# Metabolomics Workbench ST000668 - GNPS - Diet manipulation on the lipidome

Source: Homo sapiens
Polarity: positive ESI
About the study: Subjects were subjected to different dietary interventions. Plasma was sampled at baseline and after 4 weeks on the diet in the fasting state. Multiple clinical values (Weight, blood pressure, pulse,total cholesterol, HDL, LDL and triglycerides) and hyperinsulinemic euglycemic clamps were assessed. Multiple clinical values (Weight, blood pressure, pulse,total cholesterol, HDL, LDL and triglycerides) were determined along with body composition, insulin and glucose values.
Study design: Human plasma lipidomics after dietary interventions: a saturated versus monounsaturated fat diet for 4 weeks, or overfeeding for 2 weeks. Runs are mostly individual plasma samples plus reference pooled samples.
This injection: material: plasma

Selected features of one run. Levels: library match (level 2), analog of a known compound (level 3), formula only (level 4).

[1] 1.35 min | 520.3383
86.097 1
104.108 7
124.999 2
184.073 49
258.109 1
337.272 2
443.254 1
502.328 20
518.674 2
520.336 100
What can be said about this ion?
Fragments are those of a lysophosphatidylcholine. Mass fits LPC 18:2, C26H50NO7P, as [M+H]+.
Annotated peaks: 520.336 = C26H51NO7P+ precursor; 502.328 = C26H49NO6P+ loss of H2O; 184.073 = C5H15NO4P+; 124.999 = C2H6O4P+; 104.108 = C5H14NO+

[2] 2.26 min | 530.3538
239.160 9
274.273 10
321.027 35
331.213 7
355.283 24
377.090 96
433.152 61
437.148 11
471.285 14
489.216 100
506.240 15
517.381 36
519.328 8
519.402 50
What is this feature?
Not annotated.

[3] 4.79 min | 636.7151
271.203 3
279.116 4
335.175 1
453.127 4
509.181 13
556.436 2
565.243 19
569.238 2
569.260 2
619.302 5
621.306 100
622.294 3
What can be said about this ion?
Unassigned.

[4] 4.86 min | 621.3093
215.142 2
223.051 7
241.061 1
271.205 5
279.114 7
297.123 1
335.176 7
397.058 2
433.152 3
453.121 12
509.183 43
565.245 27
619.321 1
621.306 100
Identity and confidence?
C33H51O7P2+; most likely C33H50O7P2 as [M+H]+. No structure assigned. Class: Benzene and substituted derivatives.
Annotated peaks: 621.306 = C33H51O7P2+ precursor; 565.245 = C29H43O7P2+ loss of C4H8; 509.183 = C25H35O7P2+ loss of C8H16; 453.121 = C21H27O7P2+ loss of C12H24; 433.152 = C19H31O7P2+ loss of C14H20; 397.058 = C17H19O7P2+; 271.205 = C19H27O+; 223.051 = C11H12O3P+; 215.142 = C15H19O+
Ranked candidates for C33H50O7P2 [M+H]+: CC(C)(C)c1ccc(OP2OCC3(CO2)COP(=O)(Oc2ccc(C(C)(C)C)cc2C(C)(C)C)OC3)c(C(C)(C)C)c1 30%; CC(C)(C)c1ccc(OP2(=O)OCC3(CO2)COP(=O)(c2ccc(C(C)(C)C)cc2C(C)(C)C)OC3)c(C(C)(C)C)c1 (in silico) 4%; something else 66%

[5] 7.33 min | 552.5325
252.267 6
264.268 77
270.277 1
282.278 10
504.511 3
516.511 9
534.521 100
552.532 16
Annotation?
Cer 18:1;O2/17:0, C35H69NO3, [M+H]+; ceramide by its class-specific fragments. Double-bond positions are not determined.
Annotated peaks: 552.532 = C35H70NO3+ precursor; 534.521 = C35H68NO2+ loss of H2O; 516.511 = C35H66NO+ loss of 2 H2O; 282.278 = C18H36NO+; 264.268 = C18H34N+; 252.267 = C17H34N+

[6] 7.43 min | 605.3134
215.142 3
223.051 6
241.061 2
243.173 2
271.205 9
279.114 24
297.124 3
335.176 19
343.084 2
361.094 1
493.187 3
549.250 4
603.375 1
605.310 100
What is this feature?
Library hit: Bis (2,4-di-tert-butylphenyl) pentaerythritol diphosphite; C33H50O6P2; [M+H]+; CC(C)(C)c1ccc(OP2OCC3(CO2)COP(Oc2ccc(C(C)(C)C)cc2C(C)(C)C)OC3)c(C(C)(C)C)c1.
Annotated peaks: 605.310 = C33H51O6P2+ precursor; 271.205 = C19H27O+; 243.173 = C17H23O+; 223.051 = C11H12O3P+; 215.142 = C15H19O+

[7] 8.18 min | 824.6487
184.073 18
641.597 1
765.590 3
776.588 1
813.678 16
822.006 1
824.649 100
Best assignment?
ether phosphatidylcholine; PC O-40:4; C48H90NO7P; [M+H]+.
Annotated peaks: 824.649 = C48H91NO7P+ precursor; 184.073 = C5H15NO4P+

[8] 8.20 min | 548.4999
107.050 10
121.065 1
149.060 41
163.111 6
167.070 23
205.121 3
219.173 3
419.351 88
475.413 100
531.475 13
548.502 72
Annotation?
Ion formula C35H66NO3+; adduct and structure open. Class: Fatty Acyls.
Annotated peaks: 548.502 = C35H66NO3+ precursor; 531.475 = C35H63O3+ loss of NH3; 475.413 = C31H55O3+ loss of C4H11N; 419.351 = C27H47O3+ loss of C8H19N; 167.070 = C9H11O3+; 163.111 = C11H15O+; 149.060 = C9H9O2+; 107.050 = C7H7O+

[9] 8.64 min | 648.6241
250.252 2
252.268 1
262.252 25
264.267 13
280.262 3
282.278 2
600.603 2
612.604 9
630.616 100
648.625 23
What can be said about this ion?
Ion formula C42H82NO3+; adduct and structure open. Class: Sphingolipids.
Annotated peaks: 648.625 = C42H82NO3+ precursor; 630.616 = C42H80NO2+ loss of H2O; 612.604 = C42H78NO+ loss of 2 H2O; 264.267 = C18H34N+; 262.252 = C18H32N+

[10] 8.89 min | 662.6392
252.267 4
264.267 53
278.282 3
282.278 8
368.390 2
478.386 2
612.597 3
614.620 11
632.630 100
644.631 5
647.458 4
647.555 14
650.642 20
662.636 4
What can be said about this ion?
ceramide; Cer 18:1;O2/25:1; C43H83NO3; [M+H]+.
Annotated peaks: 662.636 = C43H84NO3+ precursor; 644.631 = C43H82NO2+ loss of H2O; 632.630 = C42H82NO2+ loss of CH2O; 614.620 = C42H80NO+ loss of CH4O2; 282.278 = C18H36NO+; 264.267 = C18H34N+

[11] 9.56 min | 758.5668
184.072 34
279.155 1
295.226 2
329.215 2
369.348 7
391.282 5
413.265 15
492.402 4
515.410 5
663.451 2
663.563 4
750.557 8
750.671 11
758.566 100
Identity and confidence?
PC 34:2, C42H80NO8P, [M+H]+; phosphatidylcholine by its class-specific fragments.
Annotated peaks: 758.566 = C42H81NO8P+ precursor; 492.402 = C30H54NO4+; 391.282 = C24H39O4+; 369.348 = C27H45+; 295.226 = C18H31O3+; 184.072 = C5H15NO4P+

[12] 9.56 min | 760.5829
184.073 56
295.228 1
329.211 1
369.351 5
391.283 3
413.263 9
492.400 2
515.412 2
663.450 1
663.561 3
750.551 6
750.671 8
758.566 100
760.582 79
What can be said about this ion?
Level 3: PC 34:1 | C42H82NO8P | [M+H]+.
Annotated peaks: 760.582 = C42H83NO8P+ precursor; 413.263 = C19H42O7P+; 369.351 = C27H45+; 184.073 = C5H15NO4P+

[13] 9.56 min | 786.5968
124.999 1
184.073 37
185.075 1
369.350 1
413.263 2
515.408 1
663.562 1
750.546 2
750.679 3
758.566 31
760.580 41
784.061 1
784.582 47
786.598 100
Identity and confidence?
Level 3: PC 36:2 | C44H84NO8P | [M+H]+.
Annotated peaks: 786.598 = C44H85NO8P+ precursor; 760.580 = C42H83NO8P+ loss of C2H2; 758.566 = C42H81NO8P+ loss of C2H4; 413.263 = C19H42O7P+; 184.073 = C5H15NO4P+

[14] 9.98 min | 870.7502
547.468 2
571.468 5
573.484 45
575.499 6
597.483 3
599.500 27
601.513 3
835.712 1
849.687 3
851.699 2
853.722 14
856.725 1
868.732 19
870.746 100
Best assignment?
Ion formula C55H100NO6+; adduct and structure open. Class: Glycerolipids.
Annotated peaks: 870.746 = C55H100NO6+ precursor; 853.722 = C55H97O6+ loss of NH3; 601.513 = C39H69O4+; 599.500 = C39H67O4+; 597.483 = C39H65O4+; 575.499 = C37H67O4+; 573.484 = C37H65O4+; 571.468 = C37H63O4+

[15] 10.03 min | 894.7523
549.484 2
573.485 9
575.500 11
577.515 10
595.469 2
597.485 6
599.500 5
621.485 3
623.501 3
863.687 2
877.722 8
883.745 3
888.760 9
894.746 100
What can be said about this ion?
Lipid: TG 54:7 (C57H96O6, [M+NH4]+). Sum composition; the individual chains are not resolved.
Annotated peaks: 894.746 = C57H100NO6+ precursor; 877.722 = C57H97O6+ loss of NH3; 623.501 = C41H67O4+; 621.485 = C41H65O4+; 599.500 = C39H67O4+; 597.485 = C39H65O4+; 595.469 = C39H63O4+; 577.515 = C37H69O4+; 575.500 = C37H67O4+; 573.485 = C37H65O4+; 549.484 = C35H65O4+

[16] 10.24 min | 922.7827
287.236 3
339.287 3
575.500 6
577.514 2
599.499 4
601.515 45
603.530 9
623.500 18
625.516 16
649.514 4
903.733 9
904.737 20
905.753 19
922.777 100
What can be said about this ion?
[M+NH4]+ of TG 56:7, C59H100O6 (rule-based lipid annotation).
Annotated peaks: 922.777 = C59H104NO6+ precursor; 905.753 = C59H101O6+ loss of NH3; 649.514 = C43H69O4+; 625.516 = C41H69O4+; 623.500 = C41H67O4+; 603.530 = C39H71O4+; 601.515 = C39H69O4+; 599.499 = C39H67O4+; 577.514 = C37H69O4+; 575.500 = C37H67O4+; 339.287 = C21H39O3+; 287.236 = C20H31O+

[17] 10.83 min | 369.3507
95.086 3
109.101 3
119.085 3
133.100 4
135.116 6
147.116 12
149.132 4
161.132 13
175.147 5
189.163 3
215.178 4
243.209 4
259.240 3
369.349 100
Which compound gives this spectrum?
Ion formula C27H45+; adduct and structure open. Class: Steroids and steroid derivatives.
Annotated peaks: 369.349 = C27H45+ precursor; 259.240 = C19H31+ loss of C8H14; 243.209 = C18H27+ loss of C9H18; 215.178 = C16H23+ loss of C11H22; 189.163 = C14H21+ loss of C13H24; 175.147 = C13H19+ loss of C14H26; 161.132 = C12H17+; 149.132 = C11H17+; 147.116 = C11H15+; 135.116 = C10H15+; 133.100 = C10H13+; 119.085 = C9H11+; 109.101 = C8H13+; 95.086 = C7H11+

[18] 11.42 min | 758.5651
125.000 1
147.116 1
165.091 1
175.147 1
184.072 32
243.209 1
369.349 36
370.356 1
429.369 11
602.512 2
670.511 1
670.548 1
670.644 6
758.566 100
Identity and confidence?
[M+H]+ of PC 34:2, C42H80NO8P (rule-based lipid annotation).
Annotated peaks: 758.566 = C42H81NO8P+ precursor; 602.512 = C38H68NO4+ loss of C4H13O4P; 429.369 = C29H49O2+; 369.349 = C27H45+; 184.072 = C5H15NO4P+
